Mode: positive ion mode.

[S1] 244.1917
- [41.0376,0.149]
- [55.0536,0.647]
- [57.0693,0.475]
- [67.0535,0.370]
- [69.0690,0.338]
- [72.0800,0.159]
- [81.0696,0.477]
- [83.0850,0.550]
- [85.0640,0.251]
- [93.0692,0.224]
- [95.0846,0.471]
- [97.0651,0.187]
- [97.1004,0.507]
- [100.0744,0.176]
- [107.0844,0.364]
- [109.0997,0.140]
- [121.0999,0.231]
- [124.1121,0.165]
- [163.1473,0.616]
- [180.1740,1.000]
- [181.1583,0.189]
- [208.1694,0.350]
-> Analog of Brassylic acid (O=C(O)CCCCCCCCCCCC(=O)O); mass difference -0.9840, +HN -O. That gives C13H25NO3 ([M+H]+). Probably O replaced by NH (such as acid to amide); the site is not known. The link is tentative. RT 4.7 min.
Peak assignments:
55.0536 C4H7+
57.0693 C4H9+
67.0535 C5H7+
69.0690 C5H9+
72.0800 C4H10N+
81.0696 C6H9+
83.0850 C6H11+
85.0640 C5H9O+
93.0692 C7H9+
95.0846 C7H11+
97.0651 C6H9O+
97.1004 C7H13+
100.0744 C5H10NO+
107.0844 C8H11+
121.0999 C9H13+
124.1121 C8H14N+
163.1473 C12H19+ loss of CH7NO3
180.1740 C12H22N+ loss of CH2O2 + H2O
181.1583 C12H21O+ loss of CH5NO2
208.1694 C13H22NO+ loss of 2 H2O

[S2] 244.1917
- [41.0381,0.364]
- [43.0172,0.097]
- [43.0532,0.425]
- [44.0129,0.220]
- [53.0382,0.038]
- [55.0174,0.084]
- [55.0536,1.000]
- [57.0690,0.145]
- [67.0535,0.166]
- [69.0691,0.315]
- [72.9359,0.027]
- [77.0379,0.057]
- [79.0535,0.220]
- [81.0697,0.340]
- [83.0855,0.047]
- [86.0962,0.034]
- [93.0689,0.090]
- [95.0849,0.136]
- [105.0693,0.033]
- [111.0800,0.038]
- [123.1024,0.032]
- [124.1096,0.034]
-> Ion C13H26NO3+, likely [M+H]+ of C13H25NO3; structure open. Likely class: Fatty Acyls. RT 4.7 min.
Chance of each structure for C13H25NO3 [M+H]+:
13-amino-13-oxotridecanoic acid, NC(=O)CCCCCCCCCCCC(=O)O (in silico), p=14%
something else, p=86%
Peak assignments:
41.0381 C3H5+
43.0172 C2H3O+
43.0532 C3H7+
44.0129 CH2NO+
55.0174 C3H3O+
55.0536 C4H7+
57.0690 C4H9+
67.0535 C5H7+
69.0691 C5H9+
77.0379 C6H5+
79.0535 C6H7+
81.0697 C6H9+
83.0855 C6H11+
93.0689 C7H9+
95.0849 C7H11+

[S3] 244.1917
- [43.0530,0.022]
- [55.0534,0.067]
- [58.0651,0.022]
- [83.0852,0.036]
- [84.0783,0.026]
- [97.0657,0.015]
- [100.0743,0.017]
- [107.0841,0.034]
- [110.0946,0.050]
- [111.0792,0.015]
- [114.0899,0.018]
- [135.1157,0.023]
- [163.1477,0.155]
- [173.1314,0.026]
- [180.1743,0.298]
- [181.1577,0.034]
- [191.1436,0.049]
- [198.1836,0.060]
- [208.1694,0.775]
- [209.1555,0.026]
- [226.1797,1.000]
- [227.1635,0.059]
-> Ion C13H26NO3+, likely [M+H]+ of C13H25NO3; structure open. Likely class: Fatty Acyls. RT 4.7 min.
Chance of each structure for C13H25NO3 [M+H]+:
13-amino-13-oxotridecanoic acid, NC(=O)CCCCCCCCCCCC(=O)O (in silico), p=21%
something else, p=79%
Peak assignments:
55.0534 C4H7+
163.1477 C12H19+ loss of CH7NO3
180.1743 C12H22N+ loss of CH2O2 + H2O
208.1694 C13H22NO+ loss of 2 H2O
226.1797 C13H24NO2+ loss of H2O
227.1635 C13H23O3+ loss of NH3

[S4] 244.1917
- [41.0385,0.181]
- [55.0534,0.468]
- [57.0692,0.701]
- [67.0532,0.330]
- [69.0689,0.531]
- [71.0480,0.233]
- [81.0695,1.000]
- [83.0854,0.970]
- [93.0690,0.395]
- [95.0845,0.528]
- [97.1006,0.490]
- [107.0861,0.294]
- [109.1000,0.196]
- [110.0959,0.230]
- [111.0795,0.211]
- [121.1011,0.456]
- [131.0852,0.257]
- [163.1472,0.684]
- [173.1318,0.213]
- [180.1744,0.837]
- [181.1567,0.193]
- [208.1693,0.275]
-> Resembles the [M+H]+ spectrum of Brassylic acid (O=C(O)CCCCCCCCCCCC(=O)O, m/z 245.1747); the precursor differs by +HN -O. So [M+H]+ of C13H25NO3. Probably O replaced by NH (such as acid to amide); the site is not known. The formula is firmer than the structure. RT 4.7 min.
Peak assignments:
55.0534 C4H7+
57.0692 C4H9+
67.0532 C5H7+
69.0689 C5H9+
71.0480 C4H7O+
81.0695 C6H9+
83.0854 C6H11+
93.0690 C7H9+
95.0845 C7H11+
97.1006 C7H13+
107.0861 C8H11+
109.1000 C8H13+
110.0959 C7H12N+
111.0795 C7H11O+
121.1011 C9H13+
131.0852 C10H11+
163.1472 C12H19+ loss of CH7NO3
173.1318 C13H17+ loss of H9NO3
180.1744 C12H22N+ loss of CH2O2 + H2O
208.1693 C13H22NO+ loss of 2 H2O

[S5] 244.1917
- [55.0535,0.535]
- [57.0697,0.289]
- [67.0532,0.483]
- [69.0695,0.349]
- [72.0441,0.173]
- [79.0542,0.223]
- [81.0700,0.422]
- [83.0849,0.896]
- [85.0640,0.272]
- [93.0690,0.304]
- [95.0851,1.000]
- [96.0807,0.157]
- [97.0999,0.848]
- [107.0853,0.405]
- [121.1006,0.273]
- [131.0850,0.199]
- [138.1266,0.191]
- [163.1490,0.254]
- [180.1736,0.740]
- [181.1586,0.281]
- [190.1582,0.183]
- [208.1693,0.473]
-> Ion C13H26NO3+, likely [M+H]+ of C13H25NO3; structure open. Likely class: Fatty Acyls. RT 4.8 min.
Chance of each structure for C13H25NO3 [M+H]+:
13-amino-13-oxotridecanoic acid, NC(=O)CCCCCCCCCCCC(=O)O (in silico), p=17%
something else, p=83%
Peak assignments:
55.0535 C4H7+
57.0697 C4H9+
67.0532 C5H7+
69.0695 C5H9+
72.0441 C3H6NO+
79.0542 C6H7+
81.0700 C6H9+
83.0849 C6H11+
85.0640 C5H9O+
93.0690 C7H9+
95.0851 C7H11+
96.0807 C6H10N+
97.0999 C7H13+
107.0853 C8H11+
121.1006 C9H13+
131.0850 C10H11+
138.1266 C9H16N+
180.1736 C12H22N+ loss of CH2O2 + H2O
181.1586 C12H21O+ loss of CH5NO2
190.1582 C13H20N+ loss of 3 H2O
208.1693 C13H22NO+ loss of 2 H2O

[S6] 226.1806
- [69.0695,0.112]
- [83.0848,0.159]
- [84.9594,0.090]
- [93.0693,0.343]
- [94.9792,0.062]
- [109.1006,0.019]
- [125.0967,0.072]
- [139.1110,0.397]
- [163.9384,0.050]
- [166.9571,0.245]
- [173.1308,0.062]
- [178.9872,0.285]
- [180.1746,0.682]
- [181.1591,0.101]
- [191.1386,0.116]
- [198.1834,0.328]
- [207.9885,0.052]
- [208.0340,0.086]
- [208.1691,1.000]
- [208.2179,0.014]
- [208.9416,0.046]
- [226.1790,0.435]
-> The ion is C13H24NO2+. RT 4.8 min.
Peak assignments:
69.0695 C5H9+
83.0848 C6H11+
93.0693 C7H9+
139.1110 C9H15O+ loss of C4H9NO
180.1746 C12H22N+ loss of CH2O2
181.1591 C12H21O+ loss of CH3NO
208.1691 C13H22NO+ loss of H2O
226.1790 precursor

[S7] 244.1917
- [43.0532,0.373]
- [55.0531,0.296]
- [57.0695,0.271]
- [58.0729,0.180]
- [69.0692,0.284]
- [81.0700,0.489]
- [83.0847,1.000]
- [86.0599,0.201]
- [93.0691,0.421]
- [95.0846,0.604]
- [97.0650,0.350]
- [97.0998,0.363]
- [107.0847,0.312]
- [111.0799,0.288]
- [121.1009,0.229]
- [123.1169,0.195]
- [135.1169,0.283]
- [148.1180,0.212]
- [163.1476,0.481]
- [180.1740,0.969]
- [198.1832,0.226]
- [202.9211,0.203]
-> The ion is C13H26NO3+. Likely class: Fatty Acyls. RT 4.8 min.
Peak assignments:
43.0532 C3H7+
55.0531 C4H7+
57.0695 C4H9+
69.0692 C5H9+
81.0700 C6H9+
83.0847 C6H11+
86.0599 C4H8NO+
93.0691 C7H9+
95.0846 C7H11+
97.0650 C6H9O+
107.0847 C8H11+
111.0799 C7H11O+
121.1009 C9H13+
123.1169 C9H15+
135.1169 C10H15+
163.1476 C12H19+ loss of CH7NO3
180.1740 C12H22N+ loss of CH2O2 + H2O

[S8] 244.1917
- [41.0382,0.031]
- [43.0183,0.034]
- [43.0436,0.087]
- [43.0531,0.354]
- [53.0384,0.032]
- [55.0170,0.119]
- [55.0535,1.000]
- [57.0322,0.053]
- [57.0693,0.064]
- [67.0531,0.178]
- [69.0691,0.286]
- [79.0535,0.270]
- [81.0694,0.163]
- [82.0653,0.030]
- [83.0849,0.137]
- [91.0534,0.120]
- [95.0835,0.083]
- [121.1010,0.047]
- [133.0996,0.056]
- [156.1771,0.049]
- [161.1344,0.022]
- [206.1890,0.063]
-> The ion is C13H26NO3+. Likely class: Fatty Acyls. RT 4.8 min.
Peak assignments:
55.0170 C3H3O+
55.0535 C4H7+
57.0693 C4H9+
67.0531 C5H7+
69.0691 C5H9+
79.0535 C6H7+
81.0694 C6H9+
83.0849 C6H11+
91.0534 C7H7+
121.1010 C9H13+

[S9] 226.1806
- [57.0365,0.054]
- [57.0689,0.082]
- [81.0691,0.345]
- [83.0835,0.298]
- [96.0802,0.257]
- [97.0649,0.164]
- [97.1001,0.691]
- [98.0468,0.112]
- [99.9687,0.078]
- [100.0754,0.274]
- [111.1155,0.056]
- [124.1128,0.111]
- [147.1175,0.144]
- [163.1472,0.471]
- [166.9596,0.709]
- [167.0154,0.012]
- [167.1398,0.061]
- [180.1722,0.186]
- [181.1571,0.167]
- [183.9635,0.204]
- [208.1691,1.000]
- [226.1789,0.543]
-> The ion is C13H24NO2+. RT 4.8 min.
Peak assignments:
57.0689 C4H9+
81.0691 C6H9+
96.0802 C6H10N+
97.0649 C6H9O+
97.1001 C7H13+
100.0754 C5H10NO+
111.1155 C8H15+
163.1472 C12H19+ loss of CH5NO2
208.1691 C13H22NO+ loss of H2O
226.1789 precursor

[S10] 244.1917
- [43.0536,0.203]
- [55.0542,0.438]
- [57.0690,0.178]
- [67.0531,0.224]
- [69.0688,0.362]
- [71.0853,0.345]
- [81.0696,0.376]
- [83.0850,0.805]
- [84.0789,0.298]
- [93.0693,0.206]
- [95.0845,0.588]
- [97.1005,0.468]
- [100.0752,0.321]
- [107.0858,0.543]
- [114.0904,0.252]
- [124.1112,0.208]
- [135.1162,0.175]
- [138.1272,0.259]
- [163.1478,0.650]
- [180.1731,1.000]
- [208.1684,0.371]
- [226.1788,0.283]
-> Ion C13H26NO3+, likely [M+H]+ of C13H25NO3; structure open. Likely class: Fatty Acyls. RT 4.8 min.
Chance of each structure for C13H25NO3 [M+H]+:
13-amino-13-oxotridecanoic acid, NC(=O)CCCCCCCCCCCC(=O)O (in silico), p=14%
something else, p=86%
Peak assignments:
43.0536 C3H7+
55.0542 C4H7+
57.0690 C4H9+
67.0531 C5H7+
69.0688 C5H9+
71.0853 C5H11+
81.0696 C6H9+
83.0850 C6H11+
93.0693 C7H9+
95.0845 C7H11+
97.1005 C7H13+
100.0752 C5H10NO+
107.0858 C8H11+
114.0904 C6H12NO+
124.1112 C8H14N+
135.1162 C10H15+
138.1272 C9H16N+
163.1478 C12H19+ loss of CH7NO3
180.1731 C12H22N+ loss of CH2O2 + H2O
208.1684 C13H22NO+ loss of 2 H2O
226.1788 C13H24NO2+ loss of H2O

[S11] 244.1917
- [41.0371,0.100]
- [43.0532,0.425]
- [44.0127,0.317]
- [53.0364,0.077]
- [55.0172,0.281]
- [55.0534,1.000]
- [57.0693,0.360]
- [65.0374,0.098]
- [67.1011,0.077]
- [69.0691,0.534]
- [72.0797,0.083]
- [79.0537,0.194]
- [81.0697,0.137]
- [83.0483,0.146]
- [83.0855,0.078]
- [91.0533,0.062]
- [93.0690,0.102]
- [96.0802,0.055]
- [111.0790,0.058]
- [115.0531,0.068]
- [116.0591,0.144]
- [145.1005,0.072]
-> Ion C13H26NO3+, likely [M+H]+ of C13H25NO3; structure open. Likely class: Fatty Acyls. RT 4.8 min.
Chance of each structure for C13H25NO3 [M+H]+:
13-amino-13-oxotridecanoic acid, NC(=O)CCCCCCCCCCCC(=O)O (in silico), p=14%
something else, p=86%
Peak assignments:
43.0532 C3H7+
44.0127 CH2NO+
55.0172 C3H3O+
55.0534 C4H7+
57.0693 C4H9+
65.0374 C5H5+
69.0691 C5H9+
72.0797 C4H10N+
79.0537 C6H7+
81.0697 C6H9+
83.0483 C5H7O+
83.0855 C6H11+
91.0533 C7H7+
93.0690 C7H9+
96.0802 C6H10N+
115.0531 C9H7+
145.1005 C11H13+ loss of C2H13NO3

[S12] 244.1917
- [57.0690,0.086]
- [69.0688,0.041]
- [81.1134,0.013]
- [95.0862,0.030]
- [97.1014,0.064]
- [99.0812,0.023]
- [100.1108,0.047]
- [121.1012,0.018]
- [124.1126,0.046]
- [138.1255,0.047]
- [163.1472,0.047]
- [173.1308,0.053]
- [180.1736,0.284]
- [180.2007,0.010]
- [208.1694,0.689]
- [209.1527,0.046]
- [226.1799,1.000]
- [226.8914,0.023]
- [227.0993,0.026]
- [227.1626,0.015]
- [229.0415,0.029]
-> Ion C13H26NO3+, likely [M+H]+ of C13H25NO3; structure open. Likely class: Fatty Acyls. RT 4.9 min.
Chance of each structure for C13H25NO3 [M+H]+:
13-amino-13-oxotridecanoic acid, NC(=O)CCCCCCCCCCCC(=O)O (in silico), p=21%
something else, p=79%
Peak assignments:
57.0690 C4H9+
69.0688 C5H9+
97.1014 C7H13+
100.1108 C6H14N+
124.1126 C8H14N+
163.1472 C12H19+ loss of CH7NO3
180.1736 C12H22N+ loss of CH2O2 + H2O
208.1694 C13H22NO+ loss of 2 H2O
209.1527 C13H21O2+ loss of H2O + NH3
226.1799 C13H24NO2+ loss of H2O

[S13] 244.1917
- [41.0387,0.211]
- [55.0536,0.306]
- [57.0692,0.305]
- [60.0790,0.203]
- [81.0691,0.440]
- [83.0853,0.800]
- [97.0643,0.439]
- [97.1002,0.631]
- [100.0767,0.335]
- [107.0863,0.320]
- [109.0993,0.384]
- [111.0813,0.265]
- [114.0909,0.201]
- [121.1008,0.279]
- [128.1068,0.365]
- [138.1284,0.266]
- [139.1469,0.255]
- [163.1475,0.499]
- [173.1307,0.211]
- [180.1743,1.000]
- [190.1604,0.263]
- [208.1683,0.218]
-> Ion C13H26NO3+, likely [M+H]+ of C13H25NO3; structure open. Likely class: Fatty Acyls. RT 4.9 min.
Chance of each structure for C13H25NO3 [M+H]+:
13-amino-13-oxotridecanoic acid, NC(=O)CCCCCCCCCCCC(=O)O (in silico), p=17%
something else, p=83%
Peak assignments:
41.0387 C3H5+
55.0536 C4H7+
57.0692 C4H9+
81.0691 C6H9+
83.0853 C6H11+
97.0643 C6H9O+
97.1002 C7H13+
114.0909 C6H12NO+
121.1008 C9H13+
128.1068 C7H14NO+
139.1469 C10H19+
163.1475 C12H19+ loss of CH7NO3
180.1743 C12H22N+ loss of CH2O2 + H2O
208.1683 C13H22NO+ loss of 2 H2O

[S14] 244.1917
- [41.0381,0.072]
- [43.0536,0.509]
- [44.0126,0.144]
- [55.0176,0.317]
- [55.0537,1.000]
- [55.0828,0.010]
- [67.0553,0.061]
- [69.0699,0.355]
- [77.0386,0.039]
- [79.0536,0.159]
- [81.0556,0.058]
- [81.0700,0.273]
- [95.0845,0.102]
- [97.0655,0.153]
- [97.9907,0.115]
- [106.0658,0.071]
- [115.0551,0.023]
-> Ion C13H26NO3+, likely [M+H]+ of C13H25NO3; structure open. Likely class: Fatty Acyls. RT 4.9 min.
Chance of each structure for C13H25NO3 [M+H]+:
13-amino-13-oxotridecanoic acid, NC(=O)CCCCCCCCCCCC(=O)O (in silico), p=14%
something else, p=86%
Peak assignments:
41.0381 C3H5+
43.0536 C3H7+
44.0126 CH2NO+
55.0176 C3H3O+
55.0537 C4H7+
69.0699 C5H9+
79.0536 C6H7+
81.0700 C6H9+
95.0845 C7H11+
97.0655 C6H9O+
106.0658 C7H8N+

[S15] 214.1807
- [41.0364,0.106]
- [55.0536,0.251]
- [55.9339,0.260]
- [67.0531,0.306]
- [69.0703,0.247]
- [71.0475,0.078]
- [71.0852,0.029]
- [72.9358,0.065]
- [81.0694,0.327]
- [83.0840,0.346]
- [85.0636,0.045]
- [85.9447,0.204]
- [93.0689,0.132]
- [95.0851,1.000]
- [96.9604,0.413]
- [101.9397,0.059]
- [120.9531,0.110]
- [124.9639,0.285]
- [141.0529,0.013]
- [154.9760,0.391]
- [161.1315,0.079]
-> The ion is C12H24NO2+. RT 4.9 min.
Peak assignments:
55.0536 C4H7+
67.0531 C5H7+
69.0703 C5H9+
81.0694 C6H9+
85.0636 C5H9O+
93.0689 C7H9+
95.0851 C7H11+
161.1315 C12H17+ loss of 2 H2O + NH3

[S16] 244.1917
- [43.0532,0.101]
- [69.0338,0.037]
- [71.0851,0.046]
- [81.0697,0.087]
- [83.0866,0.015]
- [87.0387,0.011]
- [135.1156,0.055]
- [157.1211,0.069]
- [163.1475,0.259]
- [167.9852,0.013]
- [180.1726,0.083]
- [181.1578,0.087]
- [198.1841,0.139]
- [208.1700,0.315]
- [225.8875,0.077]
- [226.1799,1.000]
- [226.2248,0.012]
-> Ion C13H26NO3+, likely [M+H]+ of C13H25NO3; structure open. Likely class: Fatty Acyls. RT 4.9 min.
Chance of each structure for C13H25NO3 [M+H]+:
13-amino-13-oxotridecanoic acid, NC(=O)CCCCCCCCCCCC(=O)O (in silico), p=21%
something else, p=79%
Peak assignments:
43.0532 C3H7+
71.0851 C5H11+
81.0697 C6H9+
135.1156 C10H15+
157.1211 C9H17O2+ loss of C4H9NO
163.1475 C12H19+ loss of CH7NO3
181.1578 C12H21O+ loss of CH5NO2
198.1841 C12H24NO+ loss of CH2O2
226.1799 C13H24NO2+ loss of H2O

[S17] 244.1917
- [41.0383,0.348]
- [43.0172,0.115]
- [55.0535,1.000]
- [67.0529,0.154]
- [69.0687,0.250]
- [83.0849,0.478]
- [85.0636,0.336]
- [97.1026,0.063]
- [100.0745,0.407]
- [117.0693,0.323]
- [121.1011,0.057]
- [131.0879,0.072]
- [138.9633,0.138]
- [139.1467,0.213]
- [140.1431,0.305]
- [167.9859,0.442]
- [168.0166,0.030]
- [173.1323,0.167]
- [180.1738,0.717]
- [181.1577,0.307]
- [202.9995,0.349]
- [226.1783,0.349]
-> The ion is C13H26NO3+. RT 4.9 min.
Peak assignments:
41.0383 C3H5+
43.0172 C2H3O+
55.0535 C4H7+
69.0687 C5H9+
83.0849 C6H11+
85.0636 C5H9O+
100.0745 C5H10NO+
117.0693 C9H9+
121.1011 C9H13+
139.1467 C10H19+
140.1431 C9H18N+
173.1323 C13H17+ loss of H9NO3
180.1738 C12H22N+ loss of CH2O2 + H2O
181.1577 C12H21O+ loss of CH5NO2
226.1783 C13H24NO2+ loss of H2O

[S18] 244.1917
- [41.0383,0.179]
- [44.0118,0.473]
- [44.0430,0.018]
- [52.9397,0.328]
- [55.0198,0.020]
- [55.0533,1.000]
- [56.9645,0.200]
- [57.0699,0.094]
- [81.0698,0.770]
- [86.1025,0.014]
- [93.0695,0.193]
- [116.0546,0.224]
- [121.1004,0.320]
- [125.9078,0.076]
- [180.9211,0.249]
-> The ion is C13H26NO3+. RT 4.9 min.
Peak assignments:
41.0383 C3H5+
55.0533 C4H7+
57.0699 C4H9+
81.0698 C6H9+
93.0695 C7H9+
121.1004 C9H13+

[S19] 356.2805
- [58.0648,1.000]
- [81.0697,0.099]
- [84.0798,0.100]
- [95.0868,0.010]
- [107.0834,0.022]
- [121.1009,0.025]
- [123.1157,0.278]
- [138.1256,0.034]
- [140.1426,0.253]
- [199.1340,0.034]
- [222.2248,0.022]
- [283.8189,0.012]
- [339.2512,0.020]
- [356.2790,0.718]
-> The ion is C20H38NO4+. Likely class: Fatty Acyls. RT 5.1 min.
Peak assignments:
58.0648 C3H8N+
81.0697 C6H9+
84.0798 C5H10N+
123.1157 C9H15+
140.1426 C9H18N+
356.2790 precursor

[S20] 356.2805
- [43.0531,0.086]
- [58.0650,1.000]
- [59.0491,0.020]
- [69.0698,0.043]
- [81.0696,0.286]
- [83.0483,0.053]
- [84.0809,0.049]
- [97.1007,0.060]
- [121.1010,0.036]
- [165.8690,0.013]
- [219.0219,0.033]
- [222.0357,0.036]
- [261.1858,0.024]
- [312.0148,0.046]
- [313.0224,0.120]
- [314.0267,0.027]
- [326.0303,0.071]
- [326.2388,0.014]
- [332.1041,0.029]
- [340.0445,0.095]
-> The ion is C20H38NO4+. RT 5.1 min.
Peak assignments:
58.0650 C3H8N+
69.0698 C5H9+
81.0696 C6H9+
83.0483 C5H7O+
84.0809 C5H10N+
97.1007 C7H13+

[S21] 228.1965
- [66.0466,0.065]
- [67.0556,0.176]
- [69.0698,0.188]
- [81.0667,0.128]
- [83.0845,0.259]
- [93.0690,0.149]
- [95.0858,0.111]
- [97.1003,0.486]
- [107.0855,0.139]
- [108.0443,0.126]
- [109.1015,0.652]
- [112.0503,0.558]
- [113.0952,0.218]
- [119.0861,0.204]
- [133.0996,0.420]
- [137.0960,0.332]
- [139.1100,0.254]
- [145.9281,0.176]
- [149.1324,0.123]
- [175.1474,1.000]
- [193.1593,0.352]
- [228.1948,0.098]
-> The ion is C13H26NO2+. Likely class: Carboxylic acids and derivatives. RT 5.3 min.
Peak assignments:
69.0698 C5H9+
83.0845 C6H11+
93.0690 C7H9+
95.0858 C7H11+
97.1003 C7H13+
107.0855 C8H11+
109.1015 C8H13+
113.0952 C7H13O+
119.0861 C9H11+
149.1324 C11H17+ loss of C2H9NO2
175.1474 C13H19+ loss of 2 H2O + NH3
228.1948 precursor

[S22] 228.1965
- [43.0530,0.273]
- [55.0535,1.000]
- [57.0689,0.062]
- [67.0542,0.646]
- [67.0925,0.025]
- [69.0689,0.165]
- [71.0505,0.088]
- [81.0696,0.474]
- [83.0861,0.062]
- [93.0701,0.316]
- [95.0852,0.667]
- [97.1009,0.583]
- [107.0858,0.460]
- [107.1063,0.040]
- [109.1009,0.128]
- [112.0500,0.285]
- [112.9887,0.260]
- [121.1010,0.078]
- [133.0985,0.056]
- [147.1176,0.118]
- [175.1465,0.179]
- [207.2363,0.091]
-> The ion is C13H26NO2+. RT 5.3 min.
Peak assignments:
55.0535 C4H7+
57.0689 C4H9+
67.0542 C5H7+
69.0689 C5H9+
81.0696 C6H9+
83.0861 C6H11+
93.0701 C7H9+
95.0852 C7H11+
97.1009 C7H13+
107.0858 C8H11+
109.1009 C8H13+
121.1010 C9H13+

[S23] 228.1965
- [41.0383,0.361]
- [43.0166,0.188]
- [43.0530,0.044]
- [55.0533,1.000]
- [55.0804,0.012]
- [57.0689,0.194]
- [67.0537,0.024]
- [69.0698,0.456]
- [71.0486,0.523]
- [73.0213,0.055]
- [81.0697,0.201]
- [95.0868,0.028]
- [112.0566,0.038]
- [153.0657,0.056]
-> The ion is C13H26NO2+. RT 5.3 min.
Peak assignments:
41.0383 C3H5+
55.0533 C4H7+
57.0689 C4H9+
69.0698 C5H9+
71.0486 C4H7O+
81.0697 C6H9+

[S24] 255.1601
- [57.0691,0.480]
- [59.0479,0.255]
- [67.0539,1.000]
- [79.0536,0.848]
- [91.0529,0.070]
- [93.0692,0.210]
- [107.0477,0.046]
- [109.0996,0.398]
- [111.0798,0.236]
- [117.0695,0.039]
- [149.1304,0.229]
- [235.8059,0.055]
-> The ion is C14H23O4+. RT 5.3 min.
Chance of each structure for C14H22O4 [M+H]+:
Pestalolide B, C=C1C(=O)OC(C(=O)OC)C1CCCCCCC, p=10%
something else, p=90%
Peak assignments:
57.0691 C4H9+
67.0539 C5H7+
79.0536 C6H7+
93.0692 C7H9+
111.0798 C7H11O+

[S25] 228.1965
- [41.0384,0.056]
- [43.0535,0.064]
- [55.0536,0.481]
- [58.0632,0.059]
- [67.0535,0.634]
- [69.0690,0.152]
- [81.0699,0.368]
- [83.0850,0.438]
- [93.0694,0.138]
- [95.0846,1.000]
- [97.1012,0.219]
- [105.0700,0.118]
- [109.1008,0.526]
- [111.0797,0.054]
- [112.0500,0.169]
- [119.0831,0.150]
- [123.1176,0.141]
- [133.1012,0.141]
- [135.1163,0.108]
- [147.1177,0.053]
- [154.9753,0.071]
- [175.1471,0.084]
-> The ion is C13H26NO2+. RT 5.3 min.
Peak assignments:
41.0384 C3H5+
43.0535 C3H7+
55.0536 C4H7+
67.0535 C5H7+
69.0690 C5H9+
81.0699 C6H9+
83.0850 C6H11+
93.0694 C7H9+
95.0846 C7H11+
97.1012 C7H13+
105.0700 C8H9+
109.1008 C8H13+
111.0797 C7H11O+
133.1012 C10H13+ loss of C3H13NO2
135.1163 C10H15+ loss of C3H11NO2
175.1471 C13H19+ loss of 2 H2O + NH3

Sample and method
Instrument: 6545 Q-TOF LC/MS
This injection: run type: blank
Title: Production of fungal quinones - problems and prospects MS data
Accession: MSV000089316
